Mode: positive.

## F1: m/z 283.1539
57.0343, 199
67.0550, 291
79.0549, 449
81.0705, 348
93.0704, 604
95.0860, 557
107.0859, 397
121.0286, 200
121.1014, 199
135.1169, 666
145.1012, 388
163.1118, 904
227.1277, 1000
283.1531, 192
Ion C15H23O5+, likely [M+H]+ of C15H22O5; structure open. Energy setting: 27.5.
Peak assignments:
- 57.0343 = C3H5O+
- 67.0550 = C5H7+
- 79.0549 = C6H7+
- 81.0705 = C6H9+
- 93.0704 = C7H9+
- 95.0860 = C7H11+
- 107.0859 = C8H11+
- 121.0286 = C7H5O2+
- 121.1014 = C9H13+
- 135.1169 = C10H15+
- 145.1012 = C11H13+
- 163.1118 = C11H15O+
- 227.1277 = C12H19O4+
- 283.1531 = C15H23O5+ (precursor)

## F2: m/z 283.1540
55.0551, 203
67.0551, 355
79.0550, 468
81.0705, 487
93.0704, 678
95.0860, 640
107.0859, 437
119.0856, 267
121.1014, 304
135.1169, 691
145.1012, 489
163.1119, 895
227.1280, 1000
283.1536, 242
Ion C15H23O5+, likely [M+H]+ of C15H22O5; structure open. Energy setting: 27.5.
Peak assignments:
- 55.0551 = C4H7+
- 67.0551 = C5H7+
- 79.0550 = C6H7+
- 81.0705 = C6H9+
- 93.0704 = C7H9+
- 95.0860 = C7H11+
- 107.0859 = C8H11+
- 119.0856 = C9H11+
- 121.1014 = C9H13+
- 135.1169 = C10H15+
- 145.1012 = C11H13+
- 163.1119 = C11H15O+
- 227.1280 = C12H19O4+
- 283.1536 = C15H23O5+ (precursor)

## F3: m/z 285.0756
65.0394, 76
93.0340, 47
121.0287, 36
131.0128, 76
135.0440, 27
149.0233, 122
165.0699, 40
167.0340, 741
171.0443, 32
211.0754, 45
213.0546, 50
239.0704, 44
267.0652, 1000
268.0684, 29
Ion C16H13O5+, likely [M+H]+ of C16H12O5; structure open. Energy setting: 27.5.
Peak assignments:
- 65.0394 = C5H5+
- 93.0340 = C6H5O+
- 149.0233 = C8H5O3+
- 165.0699 = C13H9+
- 167.0340 = C8H7O4+
- 211.0754 = C14H11O2+
- 213.0546 = C13H9O3+
- 239.0704 = C15H11O3+
- 267.0652 = C16H11O4+

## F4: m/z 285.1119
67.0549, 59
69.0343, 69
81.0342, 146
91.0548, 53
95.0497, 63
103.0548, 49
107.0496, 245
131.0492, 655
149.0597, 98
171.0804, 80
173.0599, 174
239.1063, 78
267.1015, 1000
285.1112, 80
Composition C17H17O4+; not identified further. Energy setting: 27.5.
Peak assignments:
- 67.0549 = C5H7+
- 69.0343 = C4H5O+
- 81.0342 = C5H5O+
- 91.0548 = C7H7+
- 95.0497 = C6H7O+
- 103.0548 = C8H7+
- 107.0496 = C7H7O+
- 131.0492 = C9H7O+
- 149.0597 = C9H9O2+
- 171.0804 = C12H11O+
- 173.0599 = C11H9O2+
- 239.1063 = C16H15O2+
- 267.1015 = C17H15O3+
- 285.1112 = C17H17O4+ (precursor)

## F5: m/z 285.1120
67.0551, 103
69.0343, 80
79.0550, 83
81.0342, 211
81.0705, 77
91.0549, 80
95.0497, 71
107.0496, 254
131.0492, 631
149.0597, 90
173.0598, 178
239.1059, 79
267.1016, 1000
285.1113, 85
Composition C17H17O4+; not identified further. Energy setting: 27.5.
Peak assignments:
- 67.0551 = C5H7+
- 69.0343 = C4H5O+
- 79.0550 = C6H7+
- 81.0342 = C5H5O+
- 81.0705 = C6H9+
- 91.0549 = C7H7+
- 95.0497 = C6H7O+
- 107.0496 = C7H7O+
- 131.0492 = C9H7O+
- 149.0597 = C9H9O2+
- 173.0598 = C11H9O2+
- 267.1016 = C17H15O3+
- 285.1113 = C17H17O4+ (precursor)

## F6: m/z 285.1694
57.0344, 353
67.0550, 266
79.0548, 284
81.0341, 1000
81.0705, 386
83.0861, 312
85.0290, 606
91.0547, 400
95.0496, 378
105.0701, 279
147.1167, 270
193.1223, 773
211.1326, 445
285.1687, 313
Ion C15H25O5+, likely [M+H]+ of C15H24O5; structure open. Likely class: Fatty Acyls. Energy setting: 27.5.
Candidates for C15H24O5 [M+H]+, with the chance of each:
- O=C(CCCCCCCc1ccco1)OCC(O)CO (in silico) (11%)
- CCC=CCC1C(=O)CCC1CC(=O)OCC(O)CO (10%)
- not listed (79%)
Peak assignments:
- 57.0344 = C3H5O+
- 67.0550 = C5H7+
- 79.0548 = C6H7+
- 81.0341 = C5H5O+
- 81.0705 = C6H9+
- 83.0861 = C6H11+
- 85.0290 = C4H5O2+
- 91.0547 = C7H7+
- 95.0496 = C6H7O+
- 105.0701 = C8H9+
- 147.1167 = C11H15+
- 193.1223 = C12H17O2+
- 211.1326 = C12H19O3+
- 285.1687 = C15H25O5+ (precursor)

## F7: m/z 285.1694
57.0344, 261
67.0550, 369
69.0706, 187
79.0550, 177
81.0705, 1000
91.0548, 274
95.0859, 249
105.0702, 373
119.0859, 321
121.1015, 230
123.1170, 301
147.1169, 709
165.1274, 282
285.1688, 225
Composition C15H25O5+; not identified further. Energy setting: 27.5.
Peak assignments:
- 57.0344 = C3H5O+
- 67.0550 = C5H7+
- 69.0706 = C5H9+
- 79.0550 = C6H7+
- 81.0705 = C6H9+
- 91.0548 = C7H7+
- 95.0859 = C7H11+
- 105.0702 = C8H9+
- 119.0859 = C9H11+
- 121.1015 = C9H13+
- 123.1170 = C9H15+
- 147.1169 = C11H15+
- 165.1274 = C11H17O+
- 285.1688 = C15H25O5+ (precursor)

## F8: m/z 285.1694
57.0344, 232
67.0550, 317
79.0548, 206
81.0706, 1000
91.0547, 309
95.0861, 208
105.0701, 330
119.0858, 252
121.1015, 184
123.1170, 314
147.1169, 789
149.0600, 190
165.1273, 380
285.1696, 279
Composition C15H25O5+; not identified further. Energy setting: 27.5.
Peak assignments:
- 57.0344 = C3H5O+
- 67.0550 = C5H7+
- 79.0548 = C6H7+
- 81.0706 = C6H9+
- 91.0547 = C7H7+
- 95.0861 = C7H11+
- 105.0701 = C8H9+
- 119.0858 = C9H11+
- 121.1015 = C9H13+
- 123.1170 = C9H15+
- 147.1169 = C11H15+
- 149.0600 = C9H9O2+
- 165.1273 = C11H17O+
- 285.1696 = C15H25O5+ (precursor)

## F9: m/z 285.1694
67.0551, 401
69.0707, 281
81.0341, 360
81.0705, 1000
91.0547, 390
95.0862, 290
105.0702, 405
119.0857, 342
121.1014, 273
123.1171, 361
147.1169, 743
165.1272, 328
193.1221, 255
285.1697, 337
Composition C15H25O5+; not identified further. Energy setting: 27.5.
Peak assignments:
- 67.0551 = C5H7+
- 69.0707 = C5H9+
- 81.0341 = C5H5O+
- 81.0705 = C6H9+
- 91.0547 = C7H7+
- 95.0862 = C7H11+
- 105.0702 = C8H9+
- 119.0857 = C9H11+
- 121.1014 = C9H13+
- 123.1171 = C9H15+
- 147.1169 = C11H15+
- 165.1272 = C11H17O+
- 193.1221 = C12H17O2+
- 285.1697 = C15H25O5+ (precursor)

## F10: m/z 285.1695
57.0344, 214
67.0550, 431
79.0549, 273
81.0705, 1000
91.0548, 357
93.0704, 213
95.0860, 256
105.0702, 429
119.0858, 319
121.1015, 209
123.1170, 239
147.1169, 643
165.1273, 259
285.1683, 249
Composition C15H25O5+; not identified further. Energy setting: 27.5.
Peak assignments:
- 57.0344 = C3H5O+
- 67.0550 = C5H7+
- 79.0549 = C6H7+
- 81.0705 = C6H9+
- 91.0548 = C7H7+
- 93.0704 = C7H9+
- 95.0860 = C7H11+
- 105.0702 = C8H9+
- 119.0858 = C9H11+
- 121.1015 = C9H13+
- 123.1170 = C9H15+
- 147.1169 = C11H15+
- 165.1273 = C11H17O+
- 285.1683 = C15H25O5+ (precursor)

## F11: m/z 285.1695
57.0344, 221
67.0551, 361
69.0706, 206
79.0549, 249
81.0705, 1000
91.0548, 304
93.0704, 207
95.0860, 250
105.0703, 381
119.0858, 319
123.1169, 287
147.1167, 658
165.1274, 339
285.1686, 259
Composition C15H25O5+; not identified further. Energy setting: 27.5.
Peak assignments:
- 57.0344 = C3H5O+
- 67.0551 = C5H7+
- 69.0706 = C5H9+
- 79.0549 = C6H7+
- 81.0705 = C6H9+
- 91.0548 = C7H7+
- 93.0704 = C7H9+
- 95.0860 = C7H11+
- 105.0703 = C8H9+
- 119.0858 = C9H11+
- 123.1169 = C9H15+
- 147.1167 = C11H15+
- 165.1274 = C11H17O+
- 285.1686 = C15H25O5+ (precursor)

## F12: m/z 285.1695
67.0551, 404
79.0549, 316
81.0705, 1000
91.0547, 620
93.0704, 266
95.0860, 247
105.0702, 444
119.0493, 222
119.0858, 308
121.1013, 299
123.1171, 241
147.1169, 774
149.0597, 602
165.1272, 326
Composition C15H25O5+; not identified further. Energy setting: 27.5.
Peak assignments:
- 67.0551 = C5H7+
- 79.0549 = C6H7+
- 81.0705 = C6H9+
- 91.0547 = C7H7+
- 93.0704 = C7H9+
- 95.0860 = C7H11+
- 105.0702 = C8H9+
- 119.0493 = C8H7O+
- 119.0858 = C9H11+
- 121.1013 = C9H13+
- 123.1171 = C9H15+
- 147.1169 = C11H15+
- 149.0597 = C9H9O2+
- 165.1272 = C11H17O+

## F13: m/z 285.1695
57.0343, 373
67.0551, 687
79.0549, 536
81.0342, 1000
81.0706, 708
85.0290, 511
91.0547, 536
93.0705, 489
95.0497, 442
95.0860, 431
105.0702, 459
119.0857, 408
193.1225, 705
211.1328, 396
Composition C15H25O5+; not identified further. Energy setting: 27.5.
Peak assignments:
- 57.0343 = C3H5O+
- 67.0551 = C5H7+
- 79.0549 = C6H7+
- 81.0342 = C5H5O+
- 81.0706 = C6H9+
- 85.0290 = C4H5O2+
- 91.0547 = C7H7+
- 93.0705 = C7H9+
- 95.0497 = C6H7O+
- 95.0860 = C7H11+
- 105.0702 = C8H9+
- 119.0857 = C9H11+
- 193.1225 = C12H17O2+
- 211.1328 = C12H19O3+

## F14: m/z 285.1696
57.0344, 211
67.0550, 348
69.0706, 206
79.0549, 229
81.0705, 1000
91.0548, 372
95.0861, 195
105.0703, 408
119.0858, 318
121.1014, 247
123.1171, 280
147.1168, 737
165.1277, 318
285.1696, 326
Composition C15H25O5+; not identified further. Energy setting: 27.5.
Peak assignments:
- 57.0344 = C3H5O+
- 67.0550 = C5H7+
- 69.0706 = C5H9+
- 79.0549 = C6H7+
- 81.0705 = C6H9+
- 91.0548 = C7H7+
- 95.0861 = C7H11+
- 105.0703 = C8H9+
- 119.0858 = C9H11+
- 121.1014 = C9H13+
- 123.1171 = C9H15+
- 147.1168 = C11H15+
- 165.1277 = C11H17O+
- 285.1696 = C15H25O5+ (precursor)

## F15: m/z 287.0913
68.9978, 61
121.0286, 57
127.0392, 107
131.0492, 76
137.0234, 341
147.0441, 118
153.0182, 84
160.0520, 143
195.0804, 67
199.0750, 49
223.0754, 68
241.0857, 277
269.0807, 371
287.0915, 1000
Ion C16H15O5+, likely [M+H]+ of C16H14O5; structure open. Energy setting: 27.5.
Peak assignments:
- 68.9978 = C3HO2+
- 121.0286 = C7H5O2+
- 127.0392 = C6H7O3+
- 131.0492 = C9H7O+
- 137.0234 = C7H5O3+
- 147.0441 = C9H7O2+
- 153.0182 = C7H5O4+
- 160.0520 = C10H8O2+•
- 195.0804 = C14H11O+
- 199.0750 = C13H11O2+
- 223.0754 = C15H11O2+
- 241.0857 = C15H13O3+
- 269.0807 = C16H13O4+
- 287.0915 = C16H15O5+ (precursor)

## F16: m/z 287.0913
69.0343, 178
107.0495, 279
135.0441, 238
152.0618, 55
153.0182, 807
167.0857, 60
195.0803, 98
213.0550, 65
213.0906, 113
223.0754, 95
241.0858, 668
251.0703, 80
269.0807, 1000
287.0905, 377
Ion C16H15O5+, likely [M+H]+ of C16H14O5; structure open. Energy setting: 27.5.
Peak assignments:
- 69.0343 = C4H5O+
- 107.0495 = C7H7O+
- 135.0441 = C8H7O2+
- 153.0182 = C7H5O4+
- 167.0857 = C13H11+
- 195.0803 = C14H11O+
- 213.0550 = C13H9O3+
- 213.0906 = C14H13O2+
- 223.0754 = C15H11O2+
- 241.0858 = C15H13O3+
- 251.0703 = C16H11O3+
- 269.0807 = C16H13O4+
- 287.0905 = C16H15O5+ (precursor)

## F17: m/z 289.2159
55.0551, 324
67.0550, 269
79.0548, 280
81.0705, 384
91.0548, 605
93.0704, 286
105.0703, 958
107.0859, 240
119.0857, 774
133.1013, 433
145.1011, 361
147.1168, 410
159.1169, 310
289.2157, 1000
Composition C19H29O2+; not identified further. Energy setting: 27.5.
Peak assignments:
- 55.0551 = C4H7+
- 67.0550 = C5H7+
- 79.0548 = C6H7+
- 81.0705 = C6H9+
- 91.0548 = C7H7+
- 93.0704 = C7H9+
- 105.0703 = C8H9+
- 107.0859 = C8H11+
- 119.0857 = C9H11+
- 133.1013 = C10H13+
- 145.1011 = C11H13+
- 147.1168 = C11H15+
- 159.1169 = C12H15+
- 289.2157 = C19H29O2+ (precursor)

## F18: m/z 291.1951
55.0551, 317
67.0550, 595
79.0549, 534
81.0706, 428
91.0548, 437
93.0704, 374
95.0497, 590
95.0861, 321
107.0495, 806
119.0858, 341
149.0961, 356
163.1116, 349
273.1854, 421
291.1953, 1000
Composition C18H27O3+; not identified further. Energy setting: 27.5.
Peak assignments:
- 55.0551 = C4H7+
- 67.0550 = C5H7+
- 79.0549 = C6H7+
- 81.0706 = C6H9+
- 91.0548 = C7H7+
- 93.0704 = C7H9+
- 95.0497 = C6H7O+
- 95.0861 = C7H11+
- 107.0495 = C7H7O+
- 119.0858 = C9H11+
- 149.0961 = C10H13O+
- 163.1116 = C11H15O+
- 273.1854 = C18H25O2+
- 291.1953 = C18H27O3+ (precursor)

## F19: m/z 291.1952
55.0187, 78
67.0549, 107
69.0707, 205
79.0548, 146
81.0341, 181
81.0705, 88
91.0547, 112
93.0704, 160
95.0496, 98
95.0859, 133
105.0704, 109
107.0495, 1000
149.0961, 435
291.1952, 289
Composition C18H27O3+; not identified further. Energy setting: 27.5.
Peak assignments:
- 55.0187 = C3H3O+
- 67.0549 = C5H7+
- 69.0707 = C5H9+
- 79.0548 = C6H7+
- 81.0341 = C5H5O+
- 81.0705 = C6H9+
- 91.0547 = C7H7+
- 93.0704 = C7H9+
- 95.0496 = C6H7O+
- 95.0859 = C7H11+
- 105.0704 = C8H9+
- 107.0495 = C7H7O+
- 149.0961 = C10H13O+
- 291.1952 = C18H27O3+ (precursor)

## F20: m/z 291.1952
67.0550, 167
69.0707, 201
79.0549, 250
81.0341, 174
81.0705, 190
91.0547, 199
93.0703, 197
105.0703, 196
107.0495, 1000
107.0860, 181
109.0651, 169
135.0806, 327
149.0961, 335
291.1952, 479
Composition C18H27O3+; not identified further. Energy setting: 27.5.
Peak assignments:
- 67.0550 = C5H7+
- 69.0707 = C5H9+
- 79.0549 = C6H7+
- 81.0341 = C5H5O+
- 81.0705 = C6H9+
- 91.0547 = C7H7+
- 93.0703 = C7H9+
- 105.0703 = C8H9+
- 107.0495 = C7H7O+
- 107.0860 = C8H11+
- 109.0651 = C7H9O+
- 135.0806 = C9H11O+
- 149.0961 = C10H13O+
- 291.1952 = C18H27O3+ (precursor)

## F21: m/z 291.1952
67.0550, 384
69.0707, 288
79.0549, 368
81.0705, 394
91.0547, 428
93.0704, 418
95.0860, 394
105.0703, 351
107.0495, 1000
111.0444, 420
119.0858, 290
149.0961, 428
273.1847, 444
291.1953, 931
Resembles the [M+H-H2O]+ spectrum of FA 18:3;O2 (m/z 293.2111); the precursor differs by -H2. Ion formula C18H27O3+. Treat the relationship as a lead only. Energy setting: 27.5.
Peak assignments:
- 67.0550 = C5H7+
- 69.0707 = C5H9+
- 79.0549 = C6H7+
- 81.0705 = C6H9+
- 91.0547 = C7H7+
- 93.0704 = C7H9+
- 95.0860 = C7H11+
- 105.0703 = C8H9+
- 107.0495 = C7H7O+
- 119.0858 = C9H11+
- 149.0961 = C10H13O+
- 273.1847 = C18H25O2+
- 291.1953 = C18H27O3+ (precursor)

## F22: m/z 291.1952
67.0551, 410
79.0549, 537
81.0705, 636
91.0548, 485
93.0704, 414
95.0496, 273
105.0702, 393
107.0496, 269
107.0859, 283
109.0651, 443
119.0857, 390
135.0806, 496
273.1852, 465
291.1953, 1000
Composition C18H27O3+; not identified further. Energy setting: 27.5.
Peak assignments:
- 67.0551 = C5H7+
- 79.0549 = C6H7+
- 81.0705 = C6H9+
- 91.0548 = C7H7+
- 93.0704 = C7H9+
- 95.0496 = C6H7O+
- 105.0702 = C8H9+
- 107.0496 = C7H7O+
- 107.0859 = C8H11+
- 109.0651 = C7H9O+
- 119.0857 = C9H11+
- 135.0806 = C9H11O+
- 273.1852 = C18H25O2+
- 291.1953 = C18H27O3+ (precursor)

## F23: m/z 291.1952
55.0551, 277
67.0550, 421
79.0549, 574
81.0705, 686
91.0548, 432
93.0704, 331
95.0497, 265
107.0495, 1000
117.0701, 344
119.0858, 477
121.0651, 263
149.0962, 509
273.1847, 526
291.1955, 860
Composition C18H27O3+; not identified further. Energy setting: 27.5.
Peak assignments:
- 55.0551 = C4H7+
- 67.0550 = C5H7+
- 79.0549 = C6H7+
- 81.0705 = C6H9+
- 91.0548 = C7H7+
- 93.0704 = C7H9+
- 95.0497 = C6H7O+
- 107.0495 = C7H7O+
- 117.0701 = C9H9+
- 119.0858 = C9H11+
- 121.0651 = C8H9O+
- 149.0962 = C10H13O+
- 273.1847 = C18H25O2+
- 291.1955 = C18H27O3+ (precursor)

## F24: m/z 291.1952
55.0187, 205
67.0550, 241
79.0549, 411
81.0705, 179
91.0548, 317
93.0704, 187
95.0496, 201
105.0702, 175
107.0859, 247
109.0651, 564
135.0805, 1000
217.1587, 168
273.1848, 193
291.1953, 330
Composition C18H27O3+; not identified further. Energy setting: 27.5.
Peak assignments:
- 55.0187 = C3H3O+
- 67.0550 = C5H7+
- 79.0549 = C6H7+
- 81.0705 = C6H9+
- 91.0548 = C7H7+
- 93.0704 = C7H9+
- 95.0496 = C6H7O+
- 105.0702 = C8H9+
- 107.0859 = C8H11+
- 109.0651 = C7H9O+
- 135.0805 = C9H11O+
- 217.1587 = C15H21O+
- 273.1848 = C18H25O2+
- 291.1953 = C18H27O3+ (precursor)

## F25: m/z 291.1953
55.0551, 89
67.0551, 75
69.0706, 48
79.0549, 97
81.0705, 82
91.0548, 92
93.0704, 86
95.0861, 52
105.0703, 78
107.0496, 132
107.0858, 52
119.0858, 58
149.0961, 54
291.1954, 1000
Composition C18H27O3+; not identified further. Energy setting: 27.5.
Peak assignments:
- 55.0551 = C4H7+
- 67.0551 = C5H7+
- 69.0706 = C5H9+
- 79.0549 = C6H7+
- 81.0705 = C6H9+
- 91.0548 = C7H7+
- 93.0704 = C7H9+
- 95.0861 = C7H11+
- 105.0703 = C8H9+
- 107.0496 = C7H7O+
- 107.0858 = C8H11+
- 119.0858 = C9H11+
- 149.0961 = C10H13O+
- 291.1954 = C18H27O3+ (precursor)

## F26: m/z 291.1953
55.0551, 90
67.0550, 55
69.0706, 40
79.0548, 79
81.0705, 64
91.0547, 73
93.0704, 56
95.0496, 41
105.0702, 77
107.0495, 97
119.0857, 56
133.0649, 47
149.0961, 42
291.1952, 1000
Composition C18H27O3+; not identified further. Energy setting: 27.5.
Peak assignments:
- 55.0551 = C4H7+
- 67.0550 = C5H7+
- 69.0706 = C5H9+
- 79.0548 = C6H7+
- 81.0705 = C6H9+
- 91.0547 = C7H7+
- 93.0704 = C7H9+
- 95.0496 = C6H7O+
- 105.0702 = C8H9+
- 107.0495 = C7H7O+
- 119.0857 = C9H11+
- 133.0649 = C9H9O+
- 149.0961 = C10H13O+
- 291.1952 = C18H27O3+ (precursor)

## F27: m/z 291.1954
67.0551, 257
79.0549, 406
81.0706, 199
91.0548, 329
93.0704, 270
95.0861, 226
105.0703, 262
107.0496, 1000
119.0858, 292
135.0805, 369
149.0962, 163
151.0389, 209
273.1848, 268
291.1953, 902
Composition C18H27O3+; not identified further. Energy setting: 27.5.
Peak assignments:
- 67.0551 = C5H7+
- 79.0549 = C6H7+
- 81.0706 = C6H9+
- 91.0548 = C7H7+
- 93.0704 = C7H9+
- 95.0861 = C7H11+
- 105.0703 = C8H9+
- 107.0496 = C7H7O+
- 119.0858 = C9H11+
- 135.0805 = C9H11O+
- 149.0962 = C10H13O+
- 151.0389 = C8H7O3+
- 273.1848 = C18H25O2+
- 291.1953 = C18H27O3+ (precursor)

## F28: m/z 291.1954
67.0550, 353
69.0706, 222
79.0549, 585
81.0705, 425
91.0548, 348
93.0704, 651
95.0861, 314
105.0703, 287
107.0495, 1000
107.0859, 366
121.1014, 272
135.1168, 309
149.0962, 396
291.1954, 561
Composition C18H27O3+; not identified further. Energy setting: 27.5.
Peak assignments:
- 67.0550 = C5H7+
- 69.0706 = C5H9+
- 79.0549 = C6H7+
- 81.0705 = C6H9+
- 91.0548 = C7H7+
- 93.0704 = C7H9+
- 95.0861 = C7H11+
- 105.0703 = C8H9+
- 107.0495 = C7H7O+
- 107.0859 = C8H11+
- 121.1014 = C9H13+
- 135.1168 = C10H15+
- 149.0962 = C10H13O+
- 291.1954 = C18H27O3+ (precursor)

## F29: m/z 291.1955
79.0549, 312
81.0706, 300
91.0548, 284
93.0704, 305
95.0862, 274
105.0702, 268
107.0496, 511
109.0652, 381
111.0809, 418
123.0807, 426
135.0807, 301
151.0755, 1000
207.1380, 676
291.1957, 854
Composition C18H27O3+; not identified further. Energy setting: 27.5.
Peak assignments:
- 79.0549 = C6H7+
- 81.0706 = C6H9+
- 91.0548 = C7H7+
- 93.0704 = C7H9+
- 95.0862 = C7H11+
- 105.0702 = C8H9+
- 107.0496 = C7H7O+
- 109.0652 = C7H9O+
- 111.0809 = C7H11O+
- 123.0807 = C8H11O+
- 135.0807 = C9H11O+
- 151.0755 = C9H11O2+
- 207.1380 = C13H19O2+
- 291.1957 = C18H27O3+ (precursor)

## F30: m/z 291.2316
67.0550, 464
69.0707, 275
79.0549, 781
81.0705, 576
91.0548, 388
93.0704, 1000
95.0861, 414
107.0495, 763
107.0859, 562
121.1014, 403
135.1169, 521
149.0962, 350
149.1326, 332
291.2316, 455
Composition C19H31O2+; not identified further. Energy setting: 27.5.
Peak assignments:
- 67.0550 = C5H7+
- 69.0707 = C5H9+
- 79.0549 = C6H7+
- 81.0705 = C6H9+
- 91.0548 = C7H7+
- 93.0704 = C7H9+
- 95.0861 = C7H11+
- 107.0495 = C7H7O+
- 107.0859 = C8H11+
- 121.1014 = C9H13+
- 135.1169 = C10H15+
- 149.0962 = C10H13O+
- 149.1326 = C11H17+
- 291.2316 = C19H31O2+ (precursor)

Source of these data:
Study organism: Morus alba
Mass spectrometer: Q Exactive
Project: Reference metabolome of Morus alba, several tissues, redundant spectra removed
